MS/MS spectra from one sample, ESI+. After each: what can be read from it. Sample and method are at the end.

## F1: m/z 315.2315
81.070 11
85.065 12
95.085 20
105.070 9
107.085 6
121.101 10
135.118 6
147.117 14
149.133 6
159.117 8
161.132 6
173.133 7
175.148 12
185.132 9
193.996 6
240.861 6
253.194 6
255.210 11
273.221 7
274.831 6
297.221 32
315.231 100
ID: The ion is C21H31O2+. Class: Steroids and steroid derivatives. RT 5.9 min.
Fragment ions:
  m/z 81.070 C6H9+
  m/z 85.065 C5H9O+
  m/z 95.085 C7H11+
  m/z 105.070 C8H9+
  m/z 107.085 C8H11+
  m/z 121.101 C9H13+
  m/z 135.118 C10H15+
  m/z 147.117 C11H15+
  m/z 149.133 C11H17+
  m/z 159.117 C12H15+
  m/z 161.132 C12H17+
  m/z 173.133 C13H17+
  m/z 175.148 C13H19+
  m/z 185.132 C14H17+
  m/z 253.194 C19H25+ (loss of C2H6O2)
  m/z 273.221 C19H29O+ (loss of C2H2O)
  m/z 297.221 C21H29O+ (loss of H2O)
  m/z 315.231 C21H31O2+ (precursor)

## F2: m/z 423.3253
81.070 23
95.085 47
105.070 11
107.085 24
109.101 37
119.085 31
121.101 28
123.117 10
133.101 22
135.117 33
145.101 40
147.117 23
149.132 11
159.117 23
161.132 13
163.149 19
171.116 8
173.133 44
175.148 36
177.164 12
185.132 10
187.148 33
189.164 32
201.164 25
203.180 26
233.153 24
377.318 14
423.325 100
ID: The ion is C29H43O2+. RT 6.0 min.
Fragment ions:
  m/z 81.070 C6H9+
  m/z 95.085 C7H11+
  m/z 105.070 C8H9+
  m/z 107.085 C8H11+
  m/z 109.101 C8H13+
  m/z 119.085 C9H11+
  m/z 121.101 C9H13+
  m/z 123.117 C9H15+
  m/z 133.101 C10H13+
  m/z 135.117 C10H15+
  m/z 145.101 C11H13+
  m/z 147.117 C11H15+
  m/z 149.132 C11H17+
  m/z 159.117 C12H15+
  m/z 161.132 C12H17+
  m/z 163.149 C12H19+
  m/z 171.116 C13H15+
  m/z 173.133 C13H17+
  m/z 175.148 C13H19+
  m/z 177.164 C13H21+
  m/z 185.132 C14H17+
  m/z 187.148 C14H19+
  m/z 189.164 C14H21+
  m/z 201.164 C15H21+
  m/z 203.180 C15H23+
  m/z 233.153 C15H21O2+
  m/z 423.325 C29H43O2+ (precursor)

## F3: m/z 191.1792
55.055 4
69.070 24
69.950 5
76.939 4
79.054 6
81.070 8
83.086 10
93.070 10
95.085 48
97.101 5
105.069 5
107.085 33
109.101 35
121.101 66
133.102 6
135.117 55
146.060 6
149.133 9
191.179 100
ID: The ion is C14H23+. RT 6.0 min.
Fragment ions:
  m/z 55.055 C4H7+
  m/z 69.070 C5H9+
  m/z 79.054 C6H7+
  m/z 81.070 C6H9+
  m/z 83.086 C6H11+
  m/z 93.070 C7H9+ (loss of C7H14)
  m/z 95.085 C7H11+ (loss of C7H12)
  m/z 97.101 C7H13+ (loss of C7H10)
  m/z 105.069 C8H9+ (loss of C6H14)
  m/z 107.085 C8H11+ (loss of C6H12)
  m/z 109.101 C8H13+ (loss of C6H10)
  m/z 121.101 C9H13+ (loss of C5H10)
  m/z 133.102 C10H13+ (loss of C4H10)
  m/z 135.117 C10H15+ (loss of C4H8)
  m/z 149.133 C11H17+ (loss of C3H6)
  m/z 191.179 C14H23+ (precursor)

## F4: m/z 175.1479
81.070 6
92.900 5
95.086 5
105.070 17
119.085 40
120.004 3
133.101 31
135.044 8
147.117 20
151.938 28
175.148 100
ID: The ion is C13H19+. RT 6.1 min.
Fragment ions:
  m/z 81.070 C6H9+ (loss of C7H10)
  m/z 95.086 C7H11+ (loss of C6H8)
  m/z 105.070 C8H9+ (loss of C5H10)
  m/z 119.085 C9H11+ (loss of C4H8)
  m/z 133.101 C10H13+ (loss of C3H6)
  m/z 147.117 C11H15+ (loss of C2H4)
  m/z 175.148 C13H19+ (precursor)

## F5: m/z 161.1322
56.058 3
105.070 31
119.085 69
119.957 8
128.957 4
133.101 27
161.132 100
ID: The ion is C12H17+. RT 6.4 min.
Fragment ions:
  m/z 105.070 C8H9+ (loss of C4H8)
  m/z 119.085 C9H11+ (loss of C3H6)
  m/z 133.101 C10H13+ (loss of C2H4)
  m/z 161.132 C12H17+ (precursor)

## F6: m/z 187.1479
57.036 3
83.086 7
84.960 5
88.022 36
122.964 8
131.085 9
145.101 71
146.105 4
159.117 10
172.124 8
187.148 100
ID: The ion is C14H19+. RT 6.4 min.
Fragment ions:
  m/z 83.086 C6H11+
  m/z 131.085 C10H11+ (loss of C4H8)
  m/z 145.101 C11H13+ (loss of C3H6)
  m/z 159.117 C12H15+ (loss of C2H4)
  m/z 172.124 C13H16+•
  m/z 187.148 C14H19+ (precursor)

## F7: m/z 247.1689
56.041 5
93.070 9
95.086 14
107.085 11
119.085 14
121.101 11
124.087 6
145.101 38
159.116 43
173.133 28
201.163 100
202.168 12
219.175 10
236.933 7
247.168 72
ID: The ion is C16H23O2+. RT 6.5 min.
Fragment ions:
  m/z 93.070 C7H9+
  m/z 95.086 C7H11+
  m/z 107.085 C8H11+
  m/z 119.085 C9H11+
  m/z 121.101 C9H13+
  m/z 145.101 C11H13+
  m/z 159.116 C12H15+ (loss of C4H8O2)
  m/z 173.133 C13H17+ (loss of C3H6O2)
  m/z 201.163 C15H21+ (loss of CH2O2)
  m/z 219.175 C15H23O+ (loss of CO)
  m/z 247.168 C16H23O2+ (precursor)

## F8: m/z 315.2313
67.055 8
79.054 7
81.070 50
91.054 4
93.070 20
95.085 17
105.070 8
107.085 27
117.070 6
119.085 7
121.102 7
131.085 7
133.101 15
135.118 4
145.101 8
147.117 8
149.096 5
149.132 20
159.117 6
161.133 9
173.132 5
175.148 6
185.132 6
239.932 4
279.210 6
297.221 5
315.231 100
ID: The ion is C21H31O2+. RT 6.5 min.
Fragment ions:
  m/z 67.055 C5H7+
  m/z 79.054 C6H7+
  m/z 81.070 C6H9+
  m/z 91.054 C7H7+
  m/z 93.070 C7H9+
  m/z 95.085 C7H11+
  m/z 105.070 C8H9+
  m/z 107.085 C8H11+
  m/z 117.070 C9H9+
  m/z 119.085 C9H11+
  m/z 121.102 C9H13+
  m/z 131.085 C10H11+
  m/z 133.101 C10H13+
  m/z 145.101 C11H13+
  m/z 147.117 C11H15+
  m/z 149.096 C10H13O+
  m/z 149.132 C11H17+
  m/z 159.117 C12H15+
  m/z 161.133 C12H17+
  m/z 173.132 C13H17+
  m/z 175.148 C13H19+
  m/z 185.132 C14H17+
  m/z 279.210 C21H27+ (loss of 2 H2O)
  m/z 297.221 C21H29O+ (loss of H2O)
  m/z 315.231 C21H31O2+ (precursor)

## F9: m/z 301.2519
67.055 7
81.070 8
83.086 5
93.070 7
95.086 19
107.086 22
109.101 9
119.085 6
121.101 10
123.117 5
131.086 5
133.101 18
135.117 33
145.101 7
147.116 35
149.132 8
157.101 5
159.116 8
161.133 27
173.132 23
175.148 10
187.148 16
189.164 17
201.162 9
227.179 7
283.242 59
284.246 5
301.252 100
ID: The ion is C21H33O+. Class: Steroids and steroid derivatives. RT 6.6 min.
Fragment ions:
  m/z 67.055 C5H7+
  m/z 81.070 C6H9+
  m/z 83.086 C6H11+
  m/z 93.070 C7H9+
  m/z 95.086 C7H11+
  m/z 107.086 C8H11+
  m/z 109.101 C8H13+
  m/z 119.085 C9H11+
  m/z 121.101 C9H13+
  m/z 123.117 C9H15+
  m/z 131.086 C10H11+
  m/z 133.101 C10H13+
  m/z 135.117 C10H15+
  m/z 145.101 C11H13+
  m/z 147.116 C11H15+
  m/z 149.132 C11H17+
  m/z 157.101 C12H13+
  m/z 159.116 C12H15+
  m/z 161.133 C12H17+
  m/z 173.132 C13H17+
  m/z 175.148 C13H19+
  m/z 187.148 C14H19+
  m/z 189.164 C14H21+
  m/z 227.179 C17H23+ (loss of C4H10O)
  m/z 283.242 C21H31+ (loss of H2O)
  m/z 301.252 C21H33O+ (precursor)

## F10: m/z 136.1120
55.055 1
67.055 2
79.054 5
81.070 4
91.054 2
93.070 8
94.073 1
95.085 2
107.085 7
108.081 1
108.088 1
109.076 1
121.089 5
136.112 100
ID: The ion is C9H14N+. RT 6.6 min.
Fragment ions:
  m/z 55.055 C4H7+ (loss of C5H7N)
  m/z 67.055 C5H7+ (loss of C4H7N)
  m/z 79.054 C6H7+ (loss of C3H7N)
  m/z 81.070 C6H9+ (loss of C3H5N)
  m/z 91.054 C7H7+ (loss of C2H7N)
  m/z 93.070 C7H9+ (loss of C2H5N)
  m/z 95.085 C7H11+ (loss of C2H3N)
  m/z 107.085 C8H11+ (loss of CH3N)
  m/z 108.081 C7H10N+ (loss of C2H4)
  m/z 121.089 C8H11N+•
  m/z 136.112 C9H14N+ (precursor)

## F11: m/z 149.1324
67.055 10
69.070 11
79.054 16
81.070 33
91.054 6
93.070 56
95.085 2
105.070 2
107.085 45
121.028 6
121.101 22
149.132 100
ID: The ion is C11H17+. RT 6.6 min.
Fragment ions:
  m/z 67.055 C5H7+ (loss of C6H10)
  m/z 69.070 C5H9+ (loss of C6H8)
  m/z 79.054 C6H7+ (loss of C5H10)
  m/z 81.070 C6H9+ (loss of C5H8)
  m/z 91.054 C7H7+ (loss of C4H10)
  m/z 93.070 C7H9+ (loss of C4H8)
  m/z 95.085 C7H11+ (loss of C4H6)
  m/z 105.070 C8H9+ (loss of C3H8)
  m/z 107.085 C8H11+ (loss of C3H6)
  m/z 121.101 C9H13+ (loss of C2H4)
  m/z 149.132 C11H17+ (precursor)

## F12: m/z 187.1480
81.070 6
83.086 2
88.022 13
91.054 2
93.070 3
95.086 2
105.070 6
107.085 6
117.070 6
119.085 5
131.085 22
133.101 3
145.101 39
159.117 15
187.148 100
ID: The ion is C14H19+. RT 6.7 min.
Fragment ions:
  m/z 81.070 C6H9+
  m/z 83.086 C6H11+
  m/z 91.054 C7H7+ (loss of C7H12)
  m/z 93.070 C7H9+ (loss of C7H10)
  m/z 95.086 C7H11+ (loss of C7H8)
  m/z 105.070 C8H9+ (loss of C6H10)
  m/z 107.085 C8H11+ (loss of C6H8)
  m/z 117.070 C9H9+ (loss of C5H10)
  m/z 119.085 C9H11+ (loss of C5H8)
  m/z 131.085 C10H11+ (loss of C4H8)
  m/z 133.101 C10H13+ (loss of C4H6)
  m/z 145.101 C11H13+ (loss of C3H6)
  m/z 159.117 C12H15+ (loss of C2H4)
  m/z 187.148 C14H19+ (precursor)

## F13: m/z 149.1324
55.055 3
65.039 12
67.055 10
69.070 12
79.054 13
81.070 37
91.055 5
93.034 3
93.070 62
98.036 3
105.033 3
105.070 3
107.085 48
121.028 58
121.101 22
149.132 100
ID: The ion is C11H17+. RT 6.8 min.
Fragment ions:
  m/z 55.055 C4H7+ (loss of C7H10)
  m/z 65.039 C5H5+ (loss of C6H12)
  m/z 67.055 C5H7+ (loss of C6H10)
  m/z 69.070 C5H9+ (loss of C6H8)
  m/z 79.054 C6H7+ (loss of C5H10)
  m/z 81.070 C6H9+ (loss of C5H8)
  m/z 91.055 C7H7+ (loss of C4H10)
  m/z 93.070 C7H9+ (loss of C4H8)
  m/z 105.070 C8H9+ (loss of C3H8)
  m/z 107.085 C8H11+ (loss of C3H6)
  m/z 121.101 C9H13+ (loss of C2H4)
  m/z 149.132 C11H17+ (precursor)

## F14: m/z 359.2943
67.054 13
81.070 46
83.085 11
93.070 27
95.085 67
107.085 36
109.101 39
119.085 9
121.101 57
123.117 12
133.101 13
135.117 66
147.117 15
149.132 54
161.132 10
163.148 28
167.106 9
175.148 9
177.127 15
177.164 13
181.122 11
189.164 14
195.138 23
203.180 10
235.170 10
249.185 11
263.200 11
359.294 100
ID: Putatively Lithocholic acid (C24H40O3, [M+H-H2O]+): CC(CCC(=O)O)C1CCC2C3CCC4CC(O)CCC4(C)C3CCC12C. RT 6.8 min.
Fragment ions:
  m/z 67.054 C5H7+
  m/z 81.070 C6H9+
  m/z 83.085 C6H11+
  m/z 93.070 C7H9+
  m/z 95.085 C7H11+
  m/z 107.085 C8H11+
  m/z 109.101 C8H13+
  m/z 119.085 C9H11+
  m/z 121.101 C9H13+
  m/z 123.117 C9H15+
  m/z 133.101 C10H13+
  m/z 135.117 C10H15+
  m/z 147.117 C11H15+
  m/z 149.132 C11H17+
  m/z 161.132 C12H17+
  m/z 163.148 C12H19+
  m/z 167.106 C10H15O2+
  m/z 175.148 C13H19+
  m/z 177.127 C12H17O+
  m/z 177.164 C13H21+
  m/z 181.122 C11H17O2+
  m/z 189.164 C14H21+
  m/z 195.138 C12H19O2+
  m/z 203.180 C15H23+
  m/z 235.170 C15H23O2+
  m/z 249.185 C16H25O2+
  m/z 263.200 C17H27O2+ (loss of C7H12)
  m/z 359.294 C24H39O2+ (precursor)

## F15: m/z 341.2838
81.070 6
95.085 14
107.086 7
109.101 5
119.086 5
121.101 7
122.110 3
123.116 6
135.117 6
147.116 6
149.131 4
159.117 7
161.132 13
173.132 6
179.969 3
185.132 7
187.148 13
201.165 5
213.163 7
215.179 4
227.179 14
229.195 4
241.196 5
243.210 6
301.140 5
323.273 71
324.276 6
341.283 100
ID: The ion is C24H37O+. Class: Steroids and steroid derivatives. RT 6.8 min.
Fragment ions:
  m/z 81.070 C6H9+
  m/z 95.085 C7H11+
  m/z 107.086 C8H11+
  m/z 109.101 C8H13+
  m/z 119.086 C9H11+
  m/z 121.101 C9H13+
  m/z 123.116 C9H15+
  m/z 135.117 C10H15+
  m/z 147.116 C11H15+
  m/z 159.117 C12H15+
  m/z 161.132 C12H17+
  m/z 173.132 C13H17+
  m/z 185.132 C14H17+
  m/z 187.148 C14H19+
  m/z 213.163 C16H21+
  m/z 215.179 C16H23+
  m/z 227.179 C17H23+
  m/z 229.195 C17H25+
  m/z 243.210 C18H27+ (loss of C6H10O)
  m/z 323.273 C24H35+ (loss of H2O)
  m/z 341.283 C24H37O+ (precursor)

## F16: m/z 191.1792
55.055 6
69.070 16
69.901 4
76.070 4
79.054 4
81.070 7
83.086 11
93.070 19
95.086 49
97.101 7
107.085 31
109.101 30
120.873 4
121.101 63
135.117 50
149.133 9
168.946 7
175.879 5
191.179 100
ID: The ion is C14H23+. RT 7.0 min.
Fragment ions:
  m/z 55.055 C4H7+
  m/z 69.070 C5H9+
  m/z 79.054 C6H7+
  m/z 81.070 C6H9+
  m/z 83.086 C6H11+
  m/z 93.070 C7H9+ (loss of C7H14)
  m/z 95.086 C7H11+ (loss of C7H12)
  m/z 97.101 C7H13+ (loss of C7H10)
  m/z 107.085 C8H11+ (loss of C6H12)
  m/z 109.101 C8H13+ (loss of C6H10)
  m/z 121.101 C9H13+ (loss of C5H10)
  m/z 135.117 C10H15+ (loss of C4H8)
  m/z 149.133 C11H17+ (loss of C3H6)
  m/z 191.179 C14H23+ (precursor)

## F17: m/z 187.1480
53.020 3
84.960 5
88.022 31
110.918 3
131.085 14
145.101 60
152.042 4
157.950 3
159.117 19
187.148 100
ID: The ion is C14H19+. RT 7.0 min.
Fragment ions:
  m/z 131.085 C10H11+ (loss of C4H8)
  m/z 145.101 C11H13+ (loss of C3H6)
  m/z 159.117 C12H15+ (loss of C2H4)
  m/z 187.148 C14H19+ (precursor)

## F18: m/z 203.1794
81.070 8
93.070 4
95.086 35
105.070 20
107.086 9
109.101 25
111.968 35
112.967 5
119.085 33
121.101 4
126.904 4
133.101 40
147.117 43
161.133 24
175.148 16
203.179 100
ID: The ion is C15H23+. RT 7.1 min.
Fragment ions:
  m/z 81.070 C6H9+
  m/z 93.070 C7H9+
  m/z 95.086 C7H11+
  m/z 105.070 C8H9+ (loss of C7H14)
  m/z 107.086 C8H11+ (loss of C7H12)
  m/z 109.101 C8H13+ (loss of C7H10)
  m/z 119.085 C9H11+ (loss of C6H12)
  m/z 121.101 C9H13+ (loss of C6H10)
  m/z 133.101 C10H13+ (loss of C5H10)
  m/z 147.117 C11H15+ (loss of C4H8)
  m/z 161.133 C12H17+ (loss of C3H6)
  m/z 175.148 C13H19+ (loss of C2H4)
  m/z 203.179 C15H23+ (precursor)

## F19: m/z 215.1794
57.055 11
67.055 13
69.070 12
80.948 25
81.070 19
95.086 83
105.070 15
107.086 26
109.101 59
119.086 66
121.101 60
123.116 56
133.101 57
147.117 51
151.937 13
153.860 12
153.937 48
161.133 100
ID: Ion formula probably C16H23+. RT 7.1 min.
Fragment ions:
  m/z 67.055 C5H7+
  m/z 69.070 C5H9+
  m/z 81.070 C6H9+
  m/z 95.086 C7H11+
  m/z 105.070 C8H9+
  m/z 107.086 C8H11+
  m/z 109.101 C8H13+
  m/z 119.086 C9H11+ (loss of C7H12)
  m/z 121.101 C9H13+ (loss of C7H10)
  m/z 123.116 C9H15+ (loss of C7H8)
  m/z 133.101 C10H13+ (loss of C6H10)
  m/z 147.117 C11H15+ (loss of C5H8)
  m/z 161.133 C12H17+ (loss of C4H6)

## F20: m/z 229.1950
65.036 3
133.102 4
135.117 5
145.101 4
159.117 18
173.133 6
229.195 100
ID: The ion is C17H25+. RT 7.1 min.
Fragment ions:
  m/z 133.102 C10H13+ (loss of C7H12)
  m/z 135.117 C10H15+ (loss of C7H10)
  m/z 145.101 C11H13+ (loss of C6H12)
  m/z 159.117 C12H15+ (loss of C5H10)
  m/z 173.133 C13H17+ (loss of C4H8)
  m/z 229.195 C17H25+ (precursor)

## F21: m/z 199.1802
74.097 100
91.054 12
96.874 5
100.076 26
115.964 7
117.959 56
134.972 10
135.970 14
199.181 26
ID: Likely formula C11H22N2O ([M+H]+, ion C11H23N2O+). Class: Organic carbonic acids and derivatives. RT 7.3 min.
Fragment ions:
  m/z 74.097 C4H12N+
  m/z 91.054 C7H7+
  m/z 100.076 C5H10NO+ (loss of C6H13N)
  m/z 199.181 C11H23N2O+ (precursor)
Chance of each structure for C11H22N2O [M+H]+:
  3-cyclohexyl-1,1-diethylurea, CCN(CC)C(=O)NC1CCCCC1 (0.38)
  not listed (0.62)

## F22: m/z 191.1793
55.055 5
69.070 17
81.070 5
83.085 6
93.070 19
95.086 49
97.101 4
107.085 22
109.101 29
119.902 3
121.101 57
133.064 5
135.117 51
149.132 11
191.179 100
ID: The ion is C14H23+. RT 7.4 min.
Fragment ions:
  m/z 55.055 C4H7+
  m/z 69.070 C5H9+
  m/z 81.070 C6H9+
  m/z 83.085 C6H11+
  m/z 93.070 C7H9+ (loss of C7H14)
  m/z 95.086 C7H11+ (loss of C7H12)
  m/z 97.101 C7H13+ (loss of C7H10)
  m/z 107.085 C8H11+ (loss of C6H12)
  m/z 109.101 C8H13+ (loss of C6H10)
  m/z 121.101 C9H13+ (loss of C5H10)
  m/z 135.117 C10H15+ (loss of C4H8)
  m/z 149.132 C11H17+ (loss of C3H6)
  m/z 191.179 C14H23+ (precursor)

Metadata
Organism or sample type: Rattus norvegicus
Acquired on: Q Exactive
Setting: site MI
Material: cecum
Extract: 50% MeOH
Method: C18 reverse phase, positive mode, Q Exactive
Project: CMI - SEED - Cecum Metabolomics
Keywords: rat, cecum, SEED, CMI
Repository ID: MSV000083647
